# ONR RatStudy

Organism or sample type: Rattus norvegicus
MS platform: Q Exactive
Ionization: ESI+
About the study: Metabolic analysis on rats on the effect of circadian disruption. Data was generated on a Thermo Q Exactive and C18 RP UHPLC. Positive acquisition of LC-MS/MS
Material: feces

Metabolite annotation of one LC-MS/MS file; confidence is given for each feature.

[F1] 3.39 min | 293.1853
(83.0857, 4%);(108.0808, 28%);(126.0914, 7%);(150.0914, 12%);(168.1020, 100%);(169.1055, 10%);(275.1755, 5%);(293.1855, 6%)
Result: Ion formula C16H25N2O3+; adduct and structure open. Estimated probability 0.98.
Fragment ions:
- m/z 108.0808 C7H10N+
- m/z 126.0914 C7H12NO+
- m/z 150.0914 C9H12NO+
- m/z 168.1020 C9H14NO2+
- m/z 275.1755 C16H23N2O2+ loss of H2O
- m/z 293.1855 C16H25N2O3+ precursor

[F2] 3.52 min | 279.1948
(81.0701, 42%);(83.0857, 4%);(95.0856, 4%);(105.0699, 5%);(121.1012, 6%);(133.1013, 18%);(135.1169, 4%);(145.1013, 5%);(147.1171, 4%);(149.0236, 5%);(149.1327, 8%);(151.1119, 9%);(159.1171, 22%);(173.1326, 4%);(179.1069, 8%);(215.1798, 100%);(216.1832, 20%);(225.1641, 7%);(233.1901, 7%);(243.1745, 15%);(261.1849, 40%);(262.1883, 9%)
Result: Ion C17H27O3+, likely [M+H]+ of C17H26O3; structure open. Estimated probability 0.75.
Fragment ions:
- m/z 81.0701 C6H9+
- m/z 83.0857 C6H11+
- m/z 95.0856 C7H11+
- m/z 105.0699 C8H9+
- m/z 121.1012 C9H13+
- m/z 133.1013 C10H13+
- m/z 145.1013 C11H13+
- m/z 147.1171 C11H15+
- m/z 149.1327 C11H17+
- m/z 151.1119 C10H15O+
- m/z 159.1171 C12H15+
- m/z 179.1069 C11H15O2+
- m/z 215.1798 C16H23+ loss of CH2O2 + H2O
- m/z 225.1641 C17H21+ loss of 3 H2O
- m/z 233.1901 C16H25O+ loss of CH2O2
- m/z 243.1745 C17H23O+ loss of 2 H2O
- m/z 261.1849 C17H25O2+ loss of H2O

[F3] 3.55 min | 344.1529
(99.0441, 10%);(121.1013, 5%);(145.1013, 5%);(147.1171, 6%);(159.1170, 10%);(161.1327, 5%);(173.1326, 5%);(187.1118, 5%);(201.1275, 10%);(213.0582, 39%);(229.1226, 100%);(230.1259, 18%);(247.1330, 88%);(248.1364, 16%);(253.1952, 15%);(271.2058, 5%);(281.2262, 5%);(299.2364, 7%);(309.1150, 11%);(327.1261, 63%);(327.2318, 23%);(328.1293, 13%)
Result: Ion C16H26NO5S+, likely [M+NH4]+ of C16H22O5S; structure open. Estimated probability 0.96.
Fragment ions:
- m/z 99.0441 C5H7O2+
- m/z 121.1013 C9H13+
- m/z 145.1013 C11H13+
- m/z 147.1171 C11H15+
- m/z 159.1170 C12H15+
- m/z 161.1327 C12H17+
- m/z 173.1326 C13H17+
- m/z 187.1118 C13H15O+
- m/z 201.1275 C14H17O+
- m/z 213.0582 C10H13O3S+
- m/z 229.1226 C15H17O2+
- m/z 247.1330 C15H19O3+ loss of CH7NO2S
- m/z 309.1150 C16H21O4S+ loss of H2O + NH3
- m/z 327.1261 C16H23O5S+ loss of NH3

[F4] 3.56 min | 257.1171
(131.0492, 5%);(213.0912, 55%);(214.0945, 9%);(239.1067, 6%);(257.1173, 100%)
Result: Ion formula C16H17O3+; adduct and structure open. Estimated probability 1.00.
Fragment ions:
- m/z 131.0492 C9H7O+
- m/z 213.0912 C14H13O2+ loss of C2H4O
- m/z 239.1067 C16H15O2+ loss of H2O
- m/z 257.1173 C16H17O3+ precursor

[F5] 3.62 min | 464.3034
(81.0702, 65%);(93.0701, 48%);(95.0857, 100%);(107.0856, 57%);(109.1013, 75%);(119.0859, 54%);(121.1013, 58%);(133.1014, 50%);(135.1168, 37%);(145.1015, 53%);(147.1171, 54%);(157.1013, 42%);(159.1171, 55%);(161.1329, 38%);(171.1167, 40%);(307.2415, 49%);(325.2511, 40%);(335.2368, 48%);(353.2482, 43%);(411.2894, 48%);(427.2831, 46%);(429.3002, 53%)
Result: Ion formula C26H42NO6+; adduct and structure open. Estimated probability 0.95.
Fragment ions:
- m/z 81.0702 C6H9+
- m/z 93.0701 C7H9+
- m/z 95.0857 C7H11+
- m/z 107.0856 C8H11+
- m/z 109.1013 C8H13+
- m/z 119.0859 C9H11+
- m/z 121.1013 C9H13+
- m/z 133.1014 C10H13+
- m/z 135.1168 C10H15+
- m/z 145.1015 C11H13+
- m/z 147.1171 C11H15+
- m/z 157.1013 C12H13+
- m/z 159.1171 C12H15+
- m/z 161.1329 C12H17+
- m/z 171.1167 C13H15+
- m/z 307.2415 C23H31+
- m/z 325.2511 C23H33O+
- m/z 335.2368 C24H31O+
- m/z 353.2482 C24H33O2+

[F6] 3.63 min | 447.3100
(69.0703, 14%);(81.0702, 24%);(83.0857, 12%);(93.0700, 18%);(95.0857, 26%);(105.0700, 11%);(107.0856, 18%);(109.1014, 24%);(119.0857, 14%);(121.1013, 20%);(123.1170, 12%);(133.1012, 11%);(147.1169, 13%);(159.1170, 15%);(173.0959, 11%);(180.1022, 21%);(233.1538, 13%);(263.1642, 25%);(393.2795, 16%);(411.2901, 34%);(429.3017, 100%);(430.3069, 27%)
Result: Level 3: related to the [M+H]+ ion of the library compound, CC(CCC(=O)O)C1CCC2C3CC(=O)C4CC(O)CCC4(C)C3CCC12C, with +C3H4O (+56.0262 Da). 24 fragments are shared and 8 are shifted. Likely C27H42O5, observed as [M+H]+. The link is tentative.
Fragment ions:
- m/z 69.0703 C5H9+
- m/z 81.0702 C6H9+
- m/z 83.0857 C6H11+
- m/z 93.0700 C7H9+
- m/z 95.0857 C7H11+
- m/z 105.0700 C8H9+
- m/z 107.0856 C8H11+
- m/z 109.1014 C8H13+
- m/z 119.0857 C9H11+
- m/z 121.1013 C9H13+
- m/z 133.1012 C10H13+
- m/z 147.1169 C11H15+
- m/z 159.1170 C12H15+
- m/z 233.1538 C15H21O2+
- m/z 393.2795 C27H37O2+ loss of 3 H2O
- m/z 411.2901 C27H39O3+ loss of 2 H2O
- m/z 429.3017 C27H41O4+ loss of H2O

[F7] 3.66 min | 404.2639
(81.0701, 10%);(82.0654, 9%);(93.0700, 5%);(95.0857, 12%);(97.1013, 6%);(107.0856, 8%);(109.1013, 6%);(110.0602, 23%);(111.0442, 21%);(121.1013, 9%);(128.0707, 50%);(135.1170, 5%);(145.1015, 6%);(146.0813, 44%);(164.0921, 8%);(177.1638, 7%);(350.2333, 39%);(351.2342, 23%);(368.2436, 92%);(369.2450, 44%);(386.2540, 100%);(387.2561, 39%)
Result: C20H38NO7+ fits the precursor and fragments; [M+H]+ of C20H37NO7. Structure not assigned.
Fragment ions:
- m/z 81.0701 C6H9+
- m/z 82.0654 C5H8N+
- m/z 93.0700 C7H9+
- m/z 95.0857 C7H11+
- m/z 97.1013 C7H13+
- m/z 107.0856 C8H11+
- m/z 109.1013 C8H13+
- m/z 110.0602 C6H8NO+
- m/z 111.0442 C6H7O2+
- m/z 121.1013 C9H13+
- m/z 128.0707 C6H10NO2+
- m/z 135.1170 C10H15+
- m/z 145.1015 C11H13+
- m/z 146.0813 C6H12NO3+
- m/z 164.0921 C6H14NO4+
- m/z 177.1638 C13H21+
- m/z 350.2333 C20H32NO4+ loss of 3 H2O
- m/z 368.2436 C20H34NO5+ loss of 2 H2O
- m/z 386.2540 C20H36NO6+ loss of H2O

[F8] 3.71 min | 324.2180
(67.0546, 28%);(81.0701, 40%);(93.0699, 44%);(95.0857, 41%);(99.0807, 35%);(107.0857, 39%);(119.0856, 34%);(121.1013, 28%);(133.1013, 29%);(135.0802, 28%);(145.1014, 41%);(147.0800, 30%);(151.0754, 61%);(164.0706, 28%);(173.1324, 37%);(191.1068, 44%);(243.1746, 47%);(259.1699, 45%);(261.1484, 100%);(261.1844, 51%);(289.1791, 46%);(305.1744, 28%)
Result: Ion formula C18H30NO4+; adduct and structure open. Estimated probability 0.99.
Fragment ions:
- m/z 67.0546 C5H7+
- m/z 81.0701 C6H9+
- m/z 93.0699 C7H9+
- m/z 95.0857 C7H11+
- m/z 99.0807 C6H11O+
- m/z 107.0857 C8H11+
- m/z 119.0856 C9H11+
- m/z 121.1013 C9H13+
- m/z 133.1013 C10H13+
- m/z 135.0802 C9H11O+
- m/z 145.1014 C11H13+
- m/z 147.0800 C10H11O+
- m/z 151.0754 C9H11O2+
- m/z 164.0706 C9H10NO2+
- m/z 173.1324 C13H17+
- m/z 191.1068 C12H15O2+
- m/z 243.1746 C17H23O+ loss of CH7NO3
- m/z 259.1699 C17H23O2+ loss of CH7NO2
- m/z 261.1484 C16H21O3+ loss of C2H9NO
- m/z 261.1844 C17H25O2+ loss of CH5NO2
- m/z 289.1791 C18H25O3+ loss of H2O + NH3

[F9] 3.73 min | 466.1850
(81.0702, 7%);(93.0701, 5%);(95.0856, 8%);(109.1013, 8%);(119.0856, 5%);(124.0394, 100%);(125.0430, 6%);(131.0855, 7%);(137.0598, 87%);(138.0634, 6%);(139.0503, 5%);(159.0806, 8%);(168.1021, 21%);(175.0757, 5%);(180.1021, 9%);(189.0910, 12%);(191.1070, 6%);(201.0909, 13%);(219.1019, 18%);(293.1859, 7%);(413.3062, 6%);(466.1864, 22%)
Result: Ion C26H28NO7+, likely [M+H]+ of C26H27NO7; structure open. Estimated probability 0.94.
Fragment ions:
- m/z 81.0702 C6H9+
- m/z 93.0701 C7H9+
- m/z 95.0856 C7H11+
- m/z 109.1013 C8H13+
- m/z 119.0856 C9H11+
- m/z 124.0394 C6H6NO2+
- m/z 131.0855 C10H11+
- m/z 137.0598 C8H9O2+
- m/z 159.0806 C11H11O+
- m/z 168.1021 C9H14NO2+
- m/z 175.0757 C11H11O2+
- m/z 180.1021 C10H14NO2+
- m/z 189.0910 C12H13O2+
- m/z 191.1070 C12H15O2+
- m/z 201.0909 C13H13O2+
- m/z 219.1019 C13H15O3+
- m/z 466.1864 C26H28NO7+ precursor
Chance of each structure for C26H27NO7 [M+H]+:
- 13% COc1cc(CC2COC(c3ccc(O)c(OC)c3)C2COC(=O)c2cccnc2)ccc1O (in silico)
- 87% other

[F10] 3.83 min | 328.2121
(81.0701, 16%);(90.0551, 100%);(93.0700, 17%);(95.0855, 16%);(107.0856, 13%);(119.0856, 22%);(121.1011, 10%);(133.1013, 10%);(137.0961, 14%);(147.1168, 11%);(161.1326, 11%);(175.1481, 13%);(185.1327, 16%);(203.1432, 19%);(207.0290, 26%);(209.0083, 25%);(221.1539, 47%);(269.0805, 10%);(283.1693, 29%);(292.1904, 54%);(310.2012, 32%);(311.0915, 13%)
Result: Ion formula C17H30NO5+; adduct and structure open. Estimated probability 1.00.
Fragment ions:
- m/z 81.0701 C6H9+
- m/z 90.0551 C3H8NO2+
- m/z 93.0700 C7H9+
- m/z 95.0855 C7H11+
- m/z 107.0856 C8H11+
- m/z 119.0856 C9H11+
- m/z 121.1011 C9H13+
- m/z 133.1013 C10H13+
- m/z 137.0961 C9H13O+
- m/z 147.1168 C11H15+
- m/z 161.1326 C12H17+
- m/z 175.1481 C13H19+
- m/z 185.1327 C14H17+
- m/z 203.1432 C14H19O+
- m/z 221.1539 C14H21O2+
- m/z 292.1904 C17H26NO3+ loss of 2 H2O
- m/z 310.2012 C17H28NO4+ loss of H2O

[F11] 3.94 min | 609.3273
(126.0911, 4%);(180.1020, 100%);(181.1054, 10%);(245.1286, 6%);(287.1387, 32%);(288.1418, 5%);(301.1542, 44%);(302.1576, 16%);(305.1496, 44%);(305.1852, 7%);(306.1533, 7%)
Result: Ion formula C33H45N4O7+; adduct and structure open. Estimated probability 0.97.
Fragment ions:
- m/z 180.1020 C10H14NO2+
- m/z 245.1286 C14H17N2O2+
- m/z 287.1387 C16H19N2O3+
- m/z 301.1542 C17H21N2O3+
- m/z 305.1496 C16H21N2O4+
- m/z 305.1852 C17H25N2O3+

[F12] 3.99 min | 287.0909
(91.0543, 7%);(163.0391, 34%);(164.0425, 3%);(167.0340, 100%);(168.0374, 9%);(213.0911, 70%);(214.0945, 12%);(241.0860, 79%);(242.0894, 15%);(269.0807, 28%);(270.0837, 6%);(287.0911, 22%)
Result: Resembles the [M+H]+ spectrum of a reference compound (O=C1C(O)c2c(O)cc(O)cc2OC1c1ccccc1, m/z 273.0757); the precursor differs by +CH2. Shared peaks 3, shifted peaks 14. So [M+H]+ of C16H14O5. Likely change: one more CH2 (methylated form or homolog).
Fragment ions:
- m/z 91.0543 C7H7+
- m/z 163.0391 C9H7O3+
- m/z 167.0340 C8H7O4+
- m/z 213.0911 C14H13O2+ loss of C2H2O3
- m/z 241.0860 C15H13O3+ loss of CH2O2
- m/z 269.0807 C16H13O4+ loss of H2O
- m/z 287.0911 C16H15O5+ precursor

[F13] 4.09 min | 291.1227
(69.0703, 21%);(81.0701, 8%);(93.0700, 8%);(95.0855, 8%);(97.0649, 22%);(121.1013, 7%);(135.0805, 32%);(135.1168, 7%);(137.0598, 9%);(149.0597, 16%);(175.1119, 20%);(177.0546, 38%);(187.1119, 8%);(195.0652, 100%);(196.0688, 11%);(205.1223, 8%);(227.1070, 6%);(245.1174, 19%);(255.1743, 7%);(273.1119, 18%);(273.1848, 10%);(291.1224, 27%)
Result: Ion C16H19O5+, likely [M+H]+ of C16H18O5; structure open. Estimated probability 0.78.
Fragment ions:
- m/z 69.0703 C5H9+
- m/z 81.0701 C6H9+
- m/z 93.0700 C7H9+
- m/z 95.0855 C7H11+
- m/z 97.0649 C6H9O+
- m/z 121.1013 C9H13+
- m/z 135.0805 C9H11O+
- m/z 135.1168 C10H15+
- m/z 137.0598 C8H9O2+
- m/z 149.0597 C9H9O2+
- m/z 175.1119 C12H15O+
- m/z 177.0546 C10H9O3+
- m/z 187.1119 C13H15O+
- m/z 195.0652 C10H11O4+ loss of C6H8O
- m/z 205.1223 C13H17O2+ loss of C3H2O3
- m/z 227.1070 C15H15O2+ loss of CH2O2 + H2O
- m/z 245.1174 C15H17O3+ loss of CH2O2
- m/z 273.1119 C16H17O4+ loss of H2O
- m/z 291.1224 C16H19O5+ precursor

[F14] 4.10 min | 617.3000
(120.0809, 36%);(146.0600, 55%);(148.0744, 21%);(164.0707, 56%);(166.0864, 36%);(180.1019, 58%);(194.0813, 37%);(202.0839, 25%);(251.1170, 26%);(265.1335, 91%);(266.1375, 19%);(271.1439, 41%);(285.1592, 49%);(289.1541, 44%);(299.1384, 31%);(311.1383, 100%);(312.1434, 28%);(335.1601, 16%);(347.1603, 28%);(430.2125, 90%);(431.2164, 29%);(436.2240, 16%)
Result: Ion C34H41N4O7+, likely [M+H]+ of C34H40N4O7; structure open. Estimated probability 0.97.
Fragment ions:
- m/z 120.0809 C8H10N+
- m/z 146.0600 C9H8NO+
- m/z 148.0744 C7H8N4+•
- m/z 164.0707 C9H10NO2+
- m/z 166.0864 C9H12NO2+
- m/z 180.1019 C10H14NO2+
- m/z 194.0813 C10H12NO3+
- m/z 251.1170 C16H15N2O+
- m/z 265.1335 C17H17N2O+
- m/z 271.1439 C16H19N2O2+
- m/z 285.1592 C17H21N2O2+
- m/z 289.1541 C16H21N2O3+
- m/z 299.1384 C17H19N2O3+
- m/z 311.1383 C18H19N2O3+
- m/z 335.1601 C17H23N2O5+
- m/z 347.1603 C18H23N2O5+
- m/z 430.2125 C26H28N3O3+
- m/z 436.2240 C25H30N3O4+
Chance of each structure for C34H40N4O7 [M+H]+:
- 11% C=CC1=C(C)C(Cc2[nH]c(C3c4[nH]c(Cc5[nH]c(C=O)c(C)c5CC)c(C)c4C(O)C3C(=O)O)c(CCC(=O)O)c2C)NC1=O (in silico)
- 89% other

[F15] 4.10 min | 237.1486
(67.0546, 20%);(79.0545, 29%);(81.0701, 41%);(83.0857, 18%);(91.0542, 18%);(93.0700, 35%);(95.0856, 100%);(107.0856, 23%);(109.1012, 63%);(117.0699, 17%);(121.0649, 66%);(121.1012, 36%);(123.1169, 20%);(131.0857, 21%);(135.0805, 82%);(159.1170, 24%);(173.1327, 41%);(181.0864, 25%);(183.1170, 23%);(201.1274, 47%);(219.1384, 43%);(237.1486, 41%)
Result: Ion formula C14H21O3+; adduct and structure open. Estimated probability 1.00.
Fragment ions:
- m/z 67.0546 C5H7+
- m/z 79.0545 C6H7+
- m/z 81.0701 C6H9+
- m/z 83.0857 C6H11+
- m/z 91.0542 C7H7+
- m/z 93.0700 C7H9+
- m/z 95.0856 C7H11+
- m/z 107.0856 C8H11+
- m/z 109.1012 C8H13+
- m/z 117.0699 C9H9+
- m/z 121.0649 C8H9O+
- m/z 121.1012 C9H13+
- m/z 123.1169 C9H15+
- m/z 131.0857 C10H11+
- m/z 135.0805 C9H11O+
- m/z 159.1170 C12H15+ loss of C2H6O3
- m/z 173.1327 C13H17+ loss of CH2O2 + H2O
- m/z 181.0864 C10H13O3+ loss of C4H8
- m/z 183.1170 C14H15+ loss of 3 H2O
- m/z 201.1274 C14H17O+ loss of 2 H2O
- m/z 219.1384 C14H19O2+ loss of H2O
- m/z 237.1486 C14H21O3+ precursor

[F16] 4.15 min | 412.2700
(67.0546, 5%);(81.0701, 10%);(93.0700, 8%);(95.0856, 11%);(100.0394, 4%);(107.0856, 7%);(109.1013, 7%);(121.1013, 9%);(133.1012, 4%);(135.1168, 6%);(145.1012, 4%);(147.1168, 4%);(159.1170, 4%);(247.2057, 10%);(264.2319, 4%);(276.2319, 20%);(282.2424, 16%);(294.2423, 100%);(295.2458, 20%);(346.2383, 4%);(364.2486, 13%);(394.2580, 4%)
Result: Ion formula C22H38NO6+; adduct and structure open. Estimated probability 0.97.
Fragment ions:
- m/z 67.0546 C5H7+
- m/z 81.0701 C6H9+
- m/z 93.0700 C7H9+
- m/z 95.0856 C7H11+
- m/z 100.0394 C4H6NO2+
- m/z 107.0856 C8H11+
- m/z 109.1013 C8H13+
- m/z 121.1013 C9H13+
- m/z 135.1168 C10H15+
- m/z 159.1170 C12H15+
- m/z 247.2057 C17H27O+
- m/z 264.2319 C17H30NO+
- m/z 276.2319 C18H30NO+
- m/z 282.2424 C17H32NO2+
- m/z 294.2423 C18H32NO2+
- m/z 364.2486 C21H34NO4+ loss of CH4O2
- m/z 394.2580 C22H36NO5+ loss of H2O

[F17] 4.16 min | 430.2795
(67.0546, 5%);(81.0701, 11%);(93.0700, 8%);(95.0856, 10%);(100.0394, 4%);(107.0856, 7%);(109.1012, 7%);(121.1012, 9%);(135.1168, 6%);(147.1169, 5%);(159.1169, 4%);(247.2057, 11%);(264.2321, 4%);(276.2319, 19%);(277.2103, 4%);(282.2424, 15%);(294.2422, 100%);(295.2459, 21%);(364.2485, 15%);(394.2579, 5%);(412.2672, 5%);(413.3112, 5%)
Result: Best ion formula, uncertain: C22H40NO7+. Estimated probability 0.78.
Fragment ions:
- m/z 67.0546 C5H7+
- m/z 81.0701 C6H9+
- m/z 93.0700 C7H9+
- m/z 95.0856 C7H11+
- m/z 100.0394 C4H6NO2+
- m/z 107.0856 C8H11+
- m/z 109.1012 C8H13+
- m/z 121.1012 C9H13+
- m/z 135.1168 C10H15+
- m/z 147.1169 C11H15+
- m/z 159.1169 C12H15+
- m/z 247.2057 C17H27O+
- m/z 264.2321 C17H30NO+
- m/z 276.2319 C18H30NO+
- m/z 282.2424 C17H32NO2+
- m/z 294.2422 C18H32NO2+
- m/z 364.2485 C21H34NO4+ loss of CH6O3
- m/z 394.2579 C22H36NO5+ loss of 2 H2O

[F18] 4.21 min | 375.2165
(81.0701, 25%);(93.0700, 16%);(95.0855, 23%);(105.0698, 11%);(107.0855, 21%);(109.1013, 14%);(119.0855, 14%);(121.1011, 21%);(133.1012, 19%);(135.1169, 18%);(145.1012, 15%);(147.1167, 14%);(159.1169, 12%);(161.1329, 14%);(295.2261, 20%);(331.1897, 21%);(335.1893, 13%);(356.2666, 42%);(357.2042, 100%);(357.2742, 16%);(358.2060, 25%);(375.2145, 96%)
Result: Ion C20H32NaO5+, likely [M+Na]+ of C20H32O5; structure open. Estimated probability 0.93.
Fragment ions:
- m/z 81.0701 C6H9+
- m/z 93.0700 C7H9+
- m/z 95.0855 C7H11+
- m/z 105.0698 C8H9+
- m/z 107.0855 C8H11+
- m/z 109.1013 C8H13+
- m/z 119.0855 C9H11+
- m/z 121.1011 C9H13+
- m/z 133.1012 C10H13+
- m/z 135.1169 C10H15+
- m/z 145.1012 C11H13+
- m/z 147.1167 C11H15+
- m/z 159.1169 C12H15+
- m/z 161.1329 C12H17+
- m/z 357.2042 C20H30NaO4+ loss of H2O
- m/z 375.2145 C20H32NaO5+ precursor

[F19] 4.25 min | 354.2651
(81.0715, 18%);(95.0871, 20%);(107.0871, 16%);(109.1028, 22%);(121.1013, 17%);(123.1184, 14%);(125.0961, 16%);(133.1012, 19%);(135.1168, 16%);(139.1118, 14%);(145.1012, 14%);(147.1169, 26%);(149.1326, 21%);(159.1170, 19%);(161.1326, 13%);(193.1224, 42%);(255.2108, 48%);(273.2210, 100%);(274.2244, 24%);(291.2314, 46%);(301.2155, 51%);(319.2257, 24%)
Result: Ion formula C20H36NO4+; adduct and structure open. Estimated probability 1.00.
Fragment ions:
- m/z 121.1013 C9H13+
- m/z 125.0961 C8H13O+
- m/z 133.1012 C10H13+
- m/z 135.1168 C10H15+
- m/z 139.1118 C9H15O+
- m/z 145.1012 C11H13+
- m/z 147.1169 C11H15+
- m/z 149.1326 C11H17+
- m/z 159.1170 C12H15+
- m/z 161.1326 C12H17+
- m/z 193.1224 C12H17O2+
- m/z 255.2108 C19H27+ loss of CH9NO4
- m/z 273.2210 C19H29O+ loss of CH7NO3
- m/z 291.2314 C19H31O2+ loss of CH5NO2
- m/z 301.2155 C20H29O2+ loss of 2 H2O + NH3
- m/z 319.2257 C20H31O3+ loss of H2O + NH3

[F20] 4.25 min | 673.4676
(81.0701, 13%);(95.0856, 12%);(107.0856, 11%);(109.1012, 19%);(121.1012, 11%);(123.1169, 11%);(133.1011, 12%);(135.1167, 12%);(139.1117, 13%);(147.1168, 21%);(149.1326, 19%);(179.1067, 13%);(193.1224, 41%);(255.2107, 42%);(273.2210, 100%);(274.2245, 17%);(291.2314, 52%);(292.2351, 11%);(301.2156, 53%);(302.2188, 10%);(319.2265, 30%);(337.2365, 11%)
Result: Ion formula C40H65O8+; adduct and structure open. Estimated probability 0.91.
Fragment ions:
- m/z 81.0701 C6H9+
- m/z 95.0856 C7H11+
- m/z 107.0856 C8H11+
- m/z 109.1012 C8H13+
- m/z 121.1012 C9H13+
- m/z 123.1169 C9H15+
- m/z 133.1011 C10H13+
- m/z 135.1167 C10H15+
- m/z 139.1117 C9H15O+
- m/z 147.1168 C11H15+
- m/z 149.1326 C11H17+
- m/z 179.1067 C11H15O2+
- m/z 193.1224 C12H17O2+
- m/z 255.2107 C19H27+
- m/z 273.2210 C19H29O+
- m/z 291.2314 C19H31O2+
- m/z 301.2156 C20H29O2+
- m/z 319.2265 C20H31O3+
- m/z 337.2365 C20H33O4+

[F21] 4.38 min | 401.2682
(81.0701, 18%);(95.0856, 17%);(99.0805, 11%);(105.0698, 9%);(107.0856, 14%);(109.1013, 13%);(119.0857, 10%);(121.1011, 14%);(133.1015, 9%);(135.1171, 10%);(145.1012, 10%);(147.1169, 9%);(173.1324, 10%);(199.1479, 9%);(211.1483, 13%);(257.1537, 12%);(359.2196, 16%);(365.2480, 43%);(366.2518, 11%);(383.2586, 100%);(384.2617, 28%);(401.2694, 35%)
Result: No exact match. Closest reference: 9-acetyl-17-hydroxy-10,14-dimethyl-20-oxahexacyclo[11.9.0.0<2,10>.0<4,9>.0<14, 19>.0<19,21>]docosane, CC(=O)C12CCCCC1CC1C3CC4OC45CC(O)CCC5(C)C3CCC12C ([M+H]+ 387.2894), shifted by +13.9793 (+O -H2). 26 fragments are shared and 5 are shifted. That gives C25H36O4 ([M+H]+). The link is tentative.
Fragment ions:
- m/z 81.0701 C6H9+
- m/z 95.0856 C7H11+
- m/z 105.0698 C8H9+
- m/z 107.0856 C8H11+
- m/z 109.1013 C8H13+
- m/z 119.0857 C9H11+
- m/z 121.1011 C9H13+
- m/z 133.1015 C10H13+
- m/z 135.1171 C10H15+
- m/z 145.1012 C11H13+
- m/z 147.1169 C11H15+
- m/z 173.1324 C13H17+
- m/z 199.1479 C15H19+
- m/z 211.1483 C16H19+
- m/z 365.2480 C25H33O2+ loss of 2 H2O
- m/z 383.2586 C25H35O3+ loss of H2O
- m/z 401.2694 C25H37O4+ precursor

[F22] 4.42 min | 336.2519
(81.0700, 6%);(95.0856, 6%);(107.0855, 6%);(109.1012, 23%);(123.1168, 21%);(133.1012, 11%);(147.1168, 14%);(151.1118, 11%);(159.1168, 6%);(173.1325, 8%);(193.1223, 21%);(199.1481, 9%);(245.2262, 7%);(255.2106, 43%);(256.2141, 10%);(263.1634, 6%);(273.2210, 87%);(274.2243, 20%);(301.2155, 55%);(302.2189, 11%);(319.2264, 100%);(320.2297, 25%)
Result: Ion C20H34NO3+, likely [M+NH4]+ of C20H30O3; structure open. Estimated probability 0.98.
Fragment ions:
- m/z 81.0700 C6H9+
- m/z 95.0856 C7H11+
- m/z 107.0855 C8H11+
- m/z 109.1012 C8H13+
- m/z 123.1168 C9H15+
- m/z 133.1012 C10H13+
- m/z 147.1168 C11H15+
- m/z 151.1118 C10H15O+
- m/z 159.1168 C12H15+
- m/z 173.1325 C13H17+
- m/z 193.1223 C12H17O2+
- m/z 245.2262 C18H29+ loss of C2H5NO3
- m/z 255.2106 C19H27+ loss of CH7NO3
- m/z 263.1634 C16H23O3+ loss of C4H11N
- m/z 273.2210 C19H29O+ loss of CH5NO2
- m/z 301.2155 C20H29O2+ loss of H2O + NH3
- m/z 319.2264 C20H31O3+ loss of NH3
Chance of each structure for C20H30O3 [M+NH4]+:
- 27% Isosteviol, CC12CCC3C(CCC4C(C)(C(=O)O)CCCC34C)(CC1=O)C2
- 5% CC(C)C1=CC2(O)CCC3C(C)(C)CCCC34C(=O)OC24CC1
- 68% other

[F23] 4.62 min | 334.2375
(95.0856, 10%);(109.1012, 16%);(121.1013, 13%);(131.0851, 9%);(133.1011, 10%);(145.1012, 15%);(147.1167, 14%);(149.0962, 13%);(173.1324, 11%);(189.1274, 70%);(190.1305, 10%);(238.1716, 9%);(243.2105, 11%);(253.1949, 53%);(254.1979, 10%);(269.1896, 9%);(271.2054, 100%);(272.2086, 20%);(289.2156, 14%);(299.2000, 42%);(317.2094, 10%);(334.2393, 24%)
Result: Ion formula C20H32NO3+; adduct and structure open. Estimated probability 1.00.
Fragment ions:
- m/z 95.0856 C7H11+
- m/z 109.1012 C8H13+
- m/z 121.1013 C9H13+
- m/z 131.0851 C10H11+
- m/z 133.1011 C10H13+
- m/z 145.1012 C11H13+
- m/z 147.1167 C11H15+
- m/z 149.0962 C10H13O+
- m/z 173.1324 C13H17+
- m/z 189.1274 C13H17O+
- m/z 243.2105 C18H27+ loss of C2H5NO3
- m/z 253.1949 C19H25+ loss of CH7NO3
- m/z 269.1896 C19H25O+ loss of CH7NO2
- m/z 271.2054 C19H27O+ loss of CH5NO2
- m/z 289.2156 C19H29O2+ loss of CH3NO
- m/z 299.2000 C20H27O2+ loss of H2O + NH3
- m/z 334.2393 C20H32NO3+ precursor

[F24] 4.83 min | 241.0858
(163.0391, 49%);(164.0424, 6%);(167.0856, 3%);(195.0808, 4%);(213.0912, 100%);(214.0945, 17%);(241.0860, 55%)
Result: Ion formula C15H13O3+; adduct and structure open. Possibly formed in the source. Estimated probability 1.00.
Fragment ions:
- m/z 163.0391 C9H7O3+ loss of C6H6
- m/z 213.0912 C14H13O2+ loss of CO
- m/z 241.0860 C15H13O3+ precursor

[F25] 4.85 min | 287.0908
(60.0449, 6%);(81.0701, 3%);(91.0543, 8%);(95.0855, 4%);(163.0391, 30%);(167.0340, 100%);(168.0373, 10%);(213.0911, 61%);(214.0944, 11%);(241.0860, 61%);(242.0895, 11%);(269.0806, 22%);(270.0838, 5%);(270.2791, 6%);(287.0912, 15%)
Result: Ion formula C16H15O5+; adduct and structure open. Class: Flavonoids. Estimated probability 1.00.
Fragment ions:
- m/z 91.0543 C7H7+
- m/z 163.0391 C9H7O3+
- m/z 167.0340 C8H7O4+
- m/z 213.0911 C14H13O2+ loss of C2H2O3
- m/z 241.0860 C15H13O3+ loss of CH2O2
- m/z 269.0806 C16H13O4+ loss of H2O
- m/z 287.0912 C16H15O5+ precursor
